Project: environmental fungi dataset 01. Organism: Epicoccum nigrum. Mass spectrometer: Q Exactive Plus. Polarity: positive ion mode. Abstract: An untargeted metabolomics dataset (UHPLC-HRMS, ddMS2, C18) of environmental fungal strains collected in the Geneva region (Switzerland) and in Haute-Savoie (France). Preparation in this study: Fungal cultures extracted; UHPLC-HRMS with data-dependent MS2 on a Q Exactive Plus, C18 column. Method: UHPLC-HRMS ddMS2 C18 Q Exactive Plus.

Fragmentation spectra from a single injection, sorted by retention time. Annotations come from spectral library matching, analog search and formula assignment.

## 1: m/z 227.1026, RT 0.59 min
70.0659 <999> [C4H8N+ pyrrolinium (proline/pyrrolidine immonium)]
84.0451 <532> [C4H6NO+ (piece *C1CCC(=O)N1)]
116.0710 <411> [C5H10NO2+ (loss of C5H5NO2)]
125.0715 <46> [C6H9N2O+ (loss of C4H6O3)]
174.9850 <23>
181.0972 <520> [C9H13N2O2+ (loss of CH2O2)]
203.9385 <26>
209.0922 <859> [C10H13N2O3+ (loss of H2O)]
227.1027 <233> [precursor]
ID: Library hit: PyroGlu-Pro; C10H14N2O4; [M+H]+; O=C1CCC(C(=O)N2CCCC2C(=O)O)N1.

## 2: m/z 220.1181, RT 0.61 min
72.0452 <105> [C3H6NO+ (loss of C6H12O4)]
85.0654 <79> [C5H9O+ (loss of C4H9NO4)]
90.0556 <999> [C3H8NO2+ (loss of C6H10O3)]
103.0757 <73> [C5H11O2+ (piece *C(O)C(C)(C)CO)]
116.0346 <164> [C4H6NO3+ (piece *C(=O)NCCC(=O)O)]
124.0760 <113> [C7H10NO+ (loss of C2H8O4)]
150.9689 <88>
184.0969 <255> [C9H14NO3+ (loss of 2 H2O)]
202.1074 <407> [C9H16NO4+ (loss of H2O)]
220.1180 <574> [precursor]
ID: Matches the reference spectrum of pantothenic acid. Formula C9H17NO5, ion [M+H]+, structure O=C(NCCC(=O)O)C(O)C(C)(C)CO.

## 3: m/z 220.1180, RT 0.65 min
72.0451 <100> [C3H6NO+ (loss of C6H12O4)]
85.0654 <62> [C5H9O+ (loss of C4H9NO4)]
90.0555 <999> [C3H8NO2+ (loss of C6H10O3)]
98.0241 <110> [C4H4NO2+ (loss of C5H14O3)]
103.0758 <75> [C5H11O2+ (piece *C(O)C(C)(C)CO)]
116.0345 <144> [C4H6NO3+ (piece *C(=O)NCCC(=O)O)]
124.0759 <104> [C7H10NO+ (loss of C2H8O4)]
184.0970 <239> [C9H14NO3+ (loss of 2 H2O)]
202.1074 <419> [C9H16NO4+ (loss of H2O)]
220.1180 <605> [precursor]
ID: pantothenic acid, C9H17NO5, [M+H]+, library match (level 2). SMILES OC(C(=O)NCCC(=O)O)C(C)(C)CO

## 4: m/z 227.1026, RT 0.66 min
56.0504 <22> [C3H6N+ (loss of C7H9NO4)]
70.0659 <999> [C4H8N+ pyrrolinium (proline/pyrrolidine immonium)]
84.0450 <712> [C4H6NO+ (piece *C1CCC(=O)N1)]
116.0710 <693> [C5H10NO2+ (loss of C5H5NO2)]
174.9854 <76>
181.0970 <433> [C9H13N2O2+ (loss of CH2O2)]
198.9849 <41>
203.9384 <65>
209.0920 <774> [C10H13N2O3+ (loss of H2O)]
227.1028 <431> [precursor]
ID: [M+H]+, C10H14N2O4, C(=O)(C1CCC(=O)N1)N1CCCC1C(=O)O, PyroGlu-Pro [level 2]

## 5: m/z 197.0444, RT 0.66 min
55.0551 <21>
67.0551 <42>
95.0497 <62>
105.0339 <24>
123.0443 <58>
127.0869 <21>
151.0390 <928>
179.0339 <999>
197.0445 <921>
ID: Not annotated.

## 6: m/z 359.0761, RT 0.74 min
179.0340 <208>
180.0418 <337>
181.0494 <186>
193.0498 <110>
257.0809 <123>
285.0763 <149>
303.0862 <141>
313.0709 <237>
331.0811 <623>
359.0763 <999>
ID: Not annotated.

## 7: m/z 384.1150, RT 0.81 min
136.0620 <151> [C5H6N5+ protonated adenine]
148.0619 <70> [C6H6N5+]
162.0775 <301> [C7H8N5+]
188.0568 <127> [C8H6N5O+ (loss of C6H12O7)]
192.0517 <142> [C7H6N5O2+ (loss of C7H12O6)]
206.0668 <60>
234.0617 <80>
252.0727 <999> [C9H10N5O4+ (piece *n1cnc2c(NC(CC(=O)O)C(=O)O)ncnc21)]
384.1152 <595> [precursor]
ID: Neutral formula C14H17N5O8 ([M+H]+); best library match S-N6-succinyladenosine, SMILES O=C(O)CC(Nc1ncnc2c1ncn2C1OC(CO)C(O)C1O)C(=O)O.

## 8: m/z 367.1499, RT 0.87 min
118.0654 <265> [C8H8N+]
130.0652 <214> [C9H8N+]
144.0809 <271> [C10H10N+]
146.0599 <426> [C9H8NO+]
156.0806 <219> [C11H10N+]
188.0706 <356> [C11H10NO2+ (loss of C6H13NO5)]
229.0970 <570> [C13H13N2O2+ (loss of C4H10O5)]
332.1130 <280> [C17H18NO6+ (loss of H2O + NH3)]
349.1394 <999> [C17H21N2O6+ (loss of H2O)]
367.1499 <408> [precursor]
ID: C17H23N2O7+ fits the precursor and fragments; [M+H]+ of C17H22N2O7. Structure not assigned.

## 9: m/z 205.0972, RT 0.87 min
118.0654 <233> [C8H8N+ (loss of C3H5NO2)]
132.0810 <63> [C9H10N+ (loss of C2H3NO2)]
142.0654 <23> [C10H8N+ (loss of CH5NO2)]
143.0730 <40>
144.0808 <114> [C10H10N+ (loss of CH3NO2)]
146.0601 <500> [C9H8NO+ (loss of C2H5NO)]
159.0917 <63> [C10H11N2+ (loss of CH2O2)]
170.0600 <44> [C11H8NO+ (loss of H2O + NH3)]
188.0707 <999> [C11H10NO2+ (loss of NH3)]
ID: C11H12N2O2, seen as [M+H]+. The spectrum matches Tryptophan, NC(Cc1c[nH]c2ccccc12)C(=O)O (MSI level 2). Alternative with the same formula: O=C(O)CNCc1c[nH]c2ccccc12.

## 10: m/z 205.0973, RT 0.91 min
118.0654 <213> [C8H8N+ (loss of C3H5NO2)]
130.0654 <20> [C9H8N+ (loss of C2H5NO2)]
132.0810 <58> [C9H10N+ (loss of C2H3NO2)]
142.0650 <26> [C10H8N+ (loss of CH5NO2)]
143.0732 <33>
144.0809 <103> [C10H10N+ (loss of CH3NO2)]
146.0601 <498> [C9H8NO+ (loss of C2H5NO)]
159.0919 <64> [C10H11N2+ (loss of CH2O2)]
170.0600 <44> [C11H8NO+ (loss of H2O + NH3)]
188.0707 <999> [C11H10NO2+ (loss of NH3)]
ID: Neutral formula C11H12N2O2 ([M+H]+); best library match Tryptophan, SMILES NC(Cc1c[nH]c2ccccc12)C(=O)O. Ambiguous: O=C(O)CNCc1c[nH]c2ccccc12 fits too.

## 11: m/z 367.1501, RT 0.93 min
118.0656 <219> [C8H8N+]
130.0651 <216> [C9H8N+]
144.0810 <229> [C10H10N+]
146.0602 <382> [C9H8NO+]
156.0808 <206> [C11H10N+]
188.0706 <284> [C11H10NO2+ (loss of C6H13NO5)]
229.0972 <595> [C13H13N2O2+ (loss of C4H10O5)]
332.1128 <233> [C17H18NO6+ (loss of H2O + NH3)]
349.1395 <999> [C17H21N2O6+ (loss of H2O)]
367.1487 <388> [precursor]
ID: C17H23N2O7+ fits the precursor and fragments; [M+H]+ of C17H22N2O7. Structure not assigned.

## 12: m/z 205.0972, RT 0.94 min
118.0654 <221> [C8H8N+ (loss of C3H5NO2)]
132.0809 <62> [C9H10N+ (loss of C2H3NO2)]
142.0653 <22> [C10H8N+ (loss of CH5NO2)]
143.0731 <34>
144.0808 <99> [C10H10N+ (loss of CH3NO2)]
146.0601 <491> [C9H8NO+ (loss of C2H5NO)]
159.0918 <63> [C10H11N2+ (loss of CH2O2)]
170.0601 <38> [C11H8NO+ (loss of H2O + NH3)]
188.0706 <999> [C11H10NO2+ (loss of NH3)]
ID: Neutral formula C11H12N2O2 ([M+H]+); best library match Tryptophan, SMILES NC(Cc1c[nH]c2ccccc12)C(=O)O. Could also be O=C(O)CNCc1c[nH]c2ccccc12.

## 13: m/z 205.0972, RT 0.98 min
118.0654 <239> [C8H8N+ (loss of C3H5NO2)]
132.0809 <59> [C9H10N+ (loss of C2H3NO2)]
142.0653 <26> [C10H8N+ (loss of CH5NO2)]
143.0730 <30>
144.0808 <107> [C10H10N+ (loss of CH3NO2)]
146.0601 <507> [C9H8NO+ (loss of C2H5NO)]
159.0917 <61> [C10H11N2+ (loss of CH2O2)]
170.0600 <41> [C11H8NO+ (loss of H2O + NH3)]
188.0707 <999> [C11H10NO2+ (loss of NH3)]
ID: Level 2: Tryptophan | C11H12N2O2 | [M+H]+ | NC(Cc1c[nH]c2ccccc12)C(=O)O Ambiguous: O=C(O)CNCc1c[nH]c2ccccc12 fits too.

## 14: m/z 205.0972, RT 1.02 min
118.0654 <217> [C8H8N+ (loss of C3H5NO2)]
125.0028 <27>
132.0809 <55> [C9H10N+ (loss of C2H3NO2)]
142.0655 <25> [C10H8N+ (loss of CH5NO2)]
143.0730 <32>
144.0808 <109> [C10H10N+ (loss of CH3NO2)]
146.0601 <497> [C9H8NO+ (loss of C2H5NO)]
159.0917 <66> [C10H11N2+ (loss of CH2O2)]
170.0600 <39> [C11H8NO+ (loss of H2O + NH3)]
188.0707 <999> [C11H10NO2+ (loss of NH3)]
ID: Level 2: Tryptophan | C11H12N2O2 | [M+H]+ | NC(Cc1c[nH]c2ccccc12)C(=O)O The spectrum does not separate it from O=C(O)CNCc1c[nH]c2ccccc12.

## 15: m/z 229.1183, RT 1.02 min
70.0659 <122> [C4H8N+ pyrrolinium (proline/pyrrolidine immonium)]
72.0815 <861> [C4H10N+ valine immonium]
84.0451 <731> [C4H6NO+ (piece *C1CCC(=O)N1)]
86.0971 <392> [C5H12N+ (loss of C5H5NO4)]
116.0710 <539> [C5H10NO2+ (loss of C5H7NO2)]
118.0866 <376> [C5H12NO2+ (loss of C5H5NO2)]
183.1129 <999> [C9H15N2O2+ (loss of CH2O2)]
187.0084 <71>
211.1080 <175> [C10H15N2O3+ (loss of H2O)]
229.1185 <127> [precursor]
ID: Level 2: Pyroglutamylvaline | C10H16N2O4 | [M+H]+ | CC(C)C(NC(=O)C1CCC(=O)N1)C(=O)O

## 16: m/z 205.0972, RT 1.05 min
97.0081 <43>
118.0654 <221> [C8H8N+ (loss of C3H5NO2)]
125.0027 <49>
132.0809 <61> [C9H10N+ (loss of C2H3NO2)]
144.0808 <109> [C10H10N+ (loss of CH3NO2)]
146.0601 <487> [C9H8NO+ (loss of C2H5NO)]
159.0916 <62> [C10H11N2+ (loss of CH2O2)]
163.0181 <43>
181.0287 <47>
188.0706 <999> [C11H10NO2+ (loss of NH3)]
ID: [M+H]+, C11H12N2O2, NC(Cc1c[nH]c2ccccc12)C(=O)O, Tryptophan [level 2] Ambiguous: O=C(O)CNCc1c[nH]c2ccccc12 fits too.

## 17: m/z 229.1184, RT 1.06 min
70.0659 <192> [C4H8N+ pyrrolinium (proline/pyrrolidine immonium)]
72.0815 <807> [C4H10N+ valine immonium]
84.0450 <706> [C4H6NO+ (piece *C1CCC(=O)N1)]
86.0971 <648> [C5H12N+ (loss of C5H5NO4)]
116.0709 <877> [C5H10NO2+ (loss of C5H7NO2)]
118.0865 <439> [C5H12NO2+ (loss of C5H5NO2)]
183.1129 <999> [C9H15N2O2+ (loss of CH2O2)]
187.0080 <90>
211.1076 <141> [C10H15N2O3+ (loss of H2O)]
229.1210 <123> [precursor]
ID: Putatively Pyroglutamylvaline (C10H16N2O4, [M+H]+): CC(C)C(NC(=O)C1CCC(=O)N1)C(=O)O

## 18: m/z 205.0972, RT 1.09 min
97.0080 <84>
118.0653 <235> [C8H8N+ (loss of C3H5NO2)]
125.0027 <110>
139.0181 <74>
144.0807 <109> [C10H10N+ (loss of CH3NO2)]
146.0600 <474> [C9H8NO+ (loss of C2H5NO)]
159.0915 <67> [C10H11N2+ (loss of CH2O2)]
163.0180 <80>
181.0286 <101>
188.0705 <999> [C11H10NO2+ (loss of NH3)]
ID: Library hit: Tryptophan; C11H12N2O2; [M+H]+; NC(Cc1c[nH]c2ccccc12)C(=O)O. The isomer O=C(O)CNCc1c[nH]c2ccccc12 fits about as well.

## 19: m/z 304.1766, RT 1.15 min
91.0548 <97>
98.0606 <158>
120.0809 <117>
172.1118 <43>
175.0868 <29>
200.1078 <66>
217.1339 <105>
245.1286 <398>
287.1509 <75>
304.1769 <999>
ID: Unassigned.

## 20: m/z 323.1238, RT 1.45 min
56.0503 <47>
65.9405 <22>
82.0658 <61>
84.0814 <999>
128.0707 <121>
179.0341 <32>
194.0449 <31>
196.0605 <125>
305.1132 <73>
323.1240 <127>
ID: No confident match or formula.

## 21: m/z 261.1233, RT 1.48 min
70.0659 <611> [C4H8N+ pyrrolinium (proline/pyrrolidine immonium)]
91.0548 <77>
98.0605 <191> [C5H8NO+ (loss of C9H9NO2)]
107.0495 <282> [C7H7O+ hydroxybenzyl]
119.0493 <65> [C8H7O+ (loss of C6H10N2O2)]
136.0757 <597> [C8H10NO+ tyrosine immonium]
154.0736 <59>
155.0813 <88> [C7H11N2O2+ (piece *C1N=C(O)C2CCCN2C1=O)]
233.1283 <70> [C13H17N2O2+ (loss of CO)]
261.1233 <999> [precursor]
ID: Putatively cyclo(tyrosyl-prolyl) (C14H16N2O3, [M+H]+): O=C1C(Cc2ccc(O)cc2)N=C(O)C2CCCN12

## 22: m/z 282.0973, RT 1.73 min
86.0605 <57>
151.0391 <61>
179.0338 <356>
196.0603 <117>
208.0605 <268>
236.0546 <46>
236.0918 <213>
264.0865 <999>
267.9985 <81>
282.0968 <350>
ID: No annotation.

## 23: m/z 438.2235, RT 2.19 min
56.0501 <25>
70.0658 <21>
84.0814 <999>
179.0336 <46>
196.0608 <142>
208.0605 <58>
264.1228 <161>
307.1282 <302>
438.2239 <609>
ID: Unassigned.

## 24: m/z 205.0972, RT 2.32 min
118.0653 <230> [C8H8N+ (loss of C3H5NO2)]
125.0026 <33>
132.0807 <61> [C9H10N+ (loss of C2H3NO2)]
143.0730 <34>
144.0807 <109> [C10H10N+ (loss of CH3NO2)]
146.0599 <494> [C9H8NO+ (loss of C2H5NO)]
159.0915 <65> [C10H11N2+ (loss of CH2O2)]
170.0599 <43> [C11H8NO+ (loss of H2O + NH3)]
181.0284 <28>
188.0704 <999> [C11H10NO2+ (loss of NH3)]
ID: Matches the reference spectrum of Tryptophan. Formula C11H12N2O2, ion [M+H]+, structure NC(Cc1c[nH]c2ccccc12)C(=O)O. Alternative with the same formula: O=C(O)CNCc1c[nH]c2ccccc12.

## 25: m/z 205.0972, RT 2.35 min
118.0653 <206> [C8H8N+ (loss of C3H5NO2)]
125.0025 <22>
132.0808 <63> [C9H10N+ (loss of C2H3NO2)]
142.0652 <23> [C10H8N+ (loss of CH5NO2)]
143.0729 <30>
144.0807 <104> [C10H10N+ (loss of CH3NO2)]
146.0600 <480> [C9H8NO+ (loss of C2H5NO)]
159.0915 <69> [C10H11N2+ (loss of CH2O2)]
170.0600 <44> [C11H8NO+ (loss of H2O + NH3)]
188.0704 <999> [C11H10NO2+ (loss of NH3)]
ID: Neutral formula C11H12N2O2 ([M+H]+); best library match Tryptophan, SMILES NC(Cc1c[nH]c2ccccc12)C(=O)O. Ambiguous: O=C(O)CNCc1c[nH]c2ccccc12 fits too.

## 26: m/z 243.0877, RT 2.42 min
130.0651 <12> [C9H8N+ (loss of C3H3N3O2)]
145.0759 <39> [C9H9N2+ (loss of C3H2N2O2)]
157.0638 <9>
170.0714 <40> [C10H8N3+ (loss of C2H3NO2)]
172.0867 <213> [C10H10N3+ (loss of C2HNO2)]
198.0660 <110> [C11H8N3O+ (loss of CH3NO)]
200.0816 <26> [C11H10N3O+ (loss of HNCO)]
216.0766 <135> [C11H10N3O2+ (loss of HCN)]
243.0875 <999> [precursor]
ID: [M+H]+ of lumichrome (C12H10N4O2); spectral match. c12cc(C)c(C)cc1nc1c(O)nc(O)nc1n2

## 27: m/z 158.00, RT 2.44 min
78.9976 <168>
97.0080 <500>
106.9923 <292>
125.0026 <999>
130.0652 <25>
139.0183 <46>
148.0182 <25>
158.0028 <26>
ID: No confident match or formula.

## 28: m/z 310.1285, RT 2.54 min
69.0706 <71> [C5H9+]
151.0390 <24>
179.0338 <157> [C9H7O4+ (loss of C6H13NO2)]
196.0604 <145> [C9H10NO4+ (loss of C6H10O2)]
208.0603 <206> [C10H10NO4+ (loss of C5H10O2)]
264.1229 <999> [C14H18NO4+ (loss of CH2O2)]
310.1284 <245> [precursor]
ID: C15H19NO6, [M+H]+, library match (level 2). SMILES CCC(C)C(C(=O)O)N1Cc2c(O)c(O)c(O)c(C)c2C1=O Could also be Cc1c(O)c(O)c(O)c2c1CN(C(CC(C)C)C(=O)O)C2=O.

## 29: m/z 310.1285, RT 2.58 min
151.0390 <38> [C8H7O3+ (loss of C7H13NO3)]
179.0339 <311> [C9H7O4+ (loss of C6H13NO2)]
196.0607 <28> [C9H10NO4+ (loss of C6H10O2)]
208.0605 <297> [C10H10NO4+ (loss of C5H10O2)]
222.0761 <76> [C11H12NO4+ (loss of C4H8O2)]
264.1231 <999> [C14H18NO4+ (loss of CH2O2)]
310.1285 <307> [precursor]
ID: [M+H]+ of C15H19NO6; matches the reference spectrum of Cc1c(O)c(O)c(O)c2c1CN(C(CC(C)C)C(=O)O)C2=O. Ambiguous: Azacoccone F (Cc1c(O)c(O)c(O)c2c1C(=O)N(C(CC(C)C)C(=O)O)C2) fits too.

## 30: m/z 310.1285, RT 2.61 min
151.0391 <35> [C8H7O3+ (loss of C7H13NO3)]
179.0339 <285> [C9H7O4+ (loss of C6H13NO2)]
196.0602 <30> [C9H10NO4+ (loss of C6H10O2)]
208.0605 <296> [C10H10NO4+ (loss of C5H10O2)]
222.0761 <76> [C11H12NO4+ (loss of C4H8O2)]
264.1231 <999> [C14H18NO4+ (loss of CH2O2)]
310.1285 <268> [precursor]
ID: Level 2: C15H19NO6 | [M+H]+ | Cc1c(O)c(O)c(O)c2c1CN(C(CC(C)C)C(=O)O)C2=O The spectrum does not separate it from Azacoccone F (Cc1c(O)c(O)c(O)c2c1C(=O)N(C(CC(C)C)C(=O)O)C2).

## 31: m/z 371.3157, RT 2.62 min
55.0550 <215> [C4H7+]
57.0706 <183> [C4H9+ (piece *CCCC)]
71.0861 <191> [C5H11+]
83.0498 <179> [C5H7O+]
101.0601 <556> [C5H9O2+]
111.0444 <379> [C6H7O2+]
129.0548 <789> [C6H9O3+]
147.0652 <999> [C6H11O4+]
241.1796 <181> [C14H25O3+ (piece *C(=O)CCCCC(=O)OCC(CC)CCCC)]
259.1907 <191> [C14H27O4+ (piece *OC(=O)CCCCC(=O)OCC(CC)CCCC)]
ID: Level 2: Di(2-ethylhexyl) adipate | C22H42O4 | [M+H]+ | C(C)CCC(CC)COC(=O)CCCCC(=O)OCC(CC)CCCC

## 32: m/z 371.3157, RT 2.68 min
55.0550 <222> [C4H7+]
57.0707 <160> [C4H9+]
71.0861 <216> [C5H11+]
83.0498 <156> [C5H7O+]
101.0602 <431> [C5H9O2+]
111.0445 <473> [C6H7O2+]
129.0548 <801> [C6H9O3+]
147.0652 <999> [C6H11O4+]
205.0975 <171>
259.1902 <160> [C14H27O4+ (loss of C8H16)]
ID: Tentative: Di(2-ethylhexyl) adipate (C22H42O4, [M+H]+), C(C)CCC(CC)COC(=O)CCCCC(=O)OCC(CC)CCCC, or a close isomer.

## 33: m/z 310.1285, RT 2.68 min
69.0707 <24>
151.0390 <31> [C8H7O3+ (loss of C7H13NO3)]
179.0338 <299> [C9H7O4+ (loss of C6H13NO2)]
196.0607 <35> [C9H10NO4+ (loss of C6H10O2)]
208.0604 <284> [C10H10NO4+ (loss of C5H10O2)]
222.0758 <81> [C11H12NO4+ (loss of C4H8O2)]
264.1229 <999> [C14H18NO4+ (loss of CH2O2)]
310.1285 <300> [precursor]
ID: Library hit: c12c(O)c(O)c(O)c(C)c1CN(C(CC(C)C)C(=O)O)C2=O; C15H19NO6; [M+H]+. The isomer Azacoccone F (Cc1c(O)c(O)c(O)c2c1C(=O)N(C(CC(C)C)C(=O)O)C2) fits about as well.

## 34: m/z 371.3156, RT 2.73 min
55.0551 <151> [C4H7+]
57.0707 <186> [C4H9+ (piece *CCCC)]
71.0863 <181> [C5H11+]
83.0498 <140> [C5H7O+]
101.0601 <381> [C5H9O2+]
111.0443 <325> [C6H7O2+]
129.0547 <659> [C6H9O3+]
147.0651 <999> [C6H11O4+]
241.1796 <109> [C14H25O3+ (piece *C(=O)CCCCC(=O)OCC(CC)CCCC)]
259.1903 <110> [C14H27O4+ (piece *OC(=O)CCCCC(=O)OCC(CC)CCCC)]
ID: [M+H]+, C22H42O4, CCCCC(CC)COC(=O)CCCCC(=O)OCC(CC)CCCC, Di(2-ethylhexyl) adipate [level 2]

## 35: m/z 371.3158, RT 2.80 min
55.0551 <225> [C4H7+]
57.0708 <141> [C4H9+ (piece *CCCC)]
71.0863 <227> [C5H11+]
83.0498 <139> [C5H7O+]
101.0601 <519> [C5H9O2+]
111.0446 <379> [C6H7O2+]
129.0548 <811> [C6H9O3+]
147.0652 <999> [C6H11O4+]
241.1796 <120> [C14H25O3+ (piece *C(=O)CCCCC(=O)OCC(CC)CCCC)]
259.1917 <141> [C14H27O4+ (piece *OC(=O)CCCCC(=O)OCC(CC)CCCC)]
ID: Level 2: Di(2-ethylhexyl) adipate | C22H42O4 | [M+H]+ | CCCCC(CC)COC(=O)CCCCC(=O)OCC(CC)CCCC

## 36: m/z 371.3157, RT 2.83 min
55.0550 <176> [C4H7+]
57.0706 <157> [C4H9+ (piece *CCCC)]
71.0862 <197> [C5H11+]
83.0497 <149> [C5H7O+]
101.0603 <566> [C5H9O2+]
111.0444 <287> [C6H7O2+]
129.0548 <860> [C6H9O3+]
147.0651 <999> [C6H11O4+]
241.1790 <118>
259.1900 <172> [C14H27O4+ (piece *OC(=O)CCCCC(=O)OCC(CC)CCCC)]
ID: C22H42O4, seen as [M+H]+. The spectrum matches Di(2-ethylhexyl) adipate, CCCCC(CC)COC(=O)CCCCC(=O)OCC(CC)CCCC (MSI level 2).

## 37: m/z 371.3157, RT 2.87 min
55.0550 <174> [C4H7+]
57.0706 <187> [C4H9+ (piece *CCCC)]
71.0863 <161> [C5H11+]
83.0497 <212> [C5H7O+]
91.0579 <116>
101.0601 <502> [C5H9O2+]
111.0444 <441> [C6H7O2+]
129.0547 <819> [C6H9O3+]
147.0651 <999> [C6H11O4+]
259.1911 <121> [C14H27O4+ (piece *OC(=O)CCCCC(=O)OCC(CC)CCCC)]
ID: Level 2: Di(2-ethylhexyl) adipate | C22H42O4 | [M+H]+ | CCCCC(CC)COC(=O)CCCCC(=O)OCC(CC)CCCC

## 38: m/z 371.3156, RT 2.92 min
55.0550 <178> [C4H7+]
57.0706 <184> [C4H9+ (piece *CCCC)]
71.0862 <223> [C5H11+]
83.0498 <123> [C5H7O+]
101.0602 <588> [C5H9O2+]
111.0444 <419> [C6H7O2+]
129.0546 <885> [C6H9O3+]
147.0651 <999> [C6H11O4+]
241.1797 <138> [C14H25O3+ (piece *C(=O)CCCCC(=O)OCC(CC)CCCC)]
259.1906 <142> [C14H27O4+ (piece *OC(=O)CCCCC(=O)OCC(CC)CCCC)]
ID: Putatively Di(2-ethylhexyl) adipate (C22H42O4, [M+H]+): C(CC)(CCCC)COC(=O)CCCCC(=O)OCC(CC)CCCC
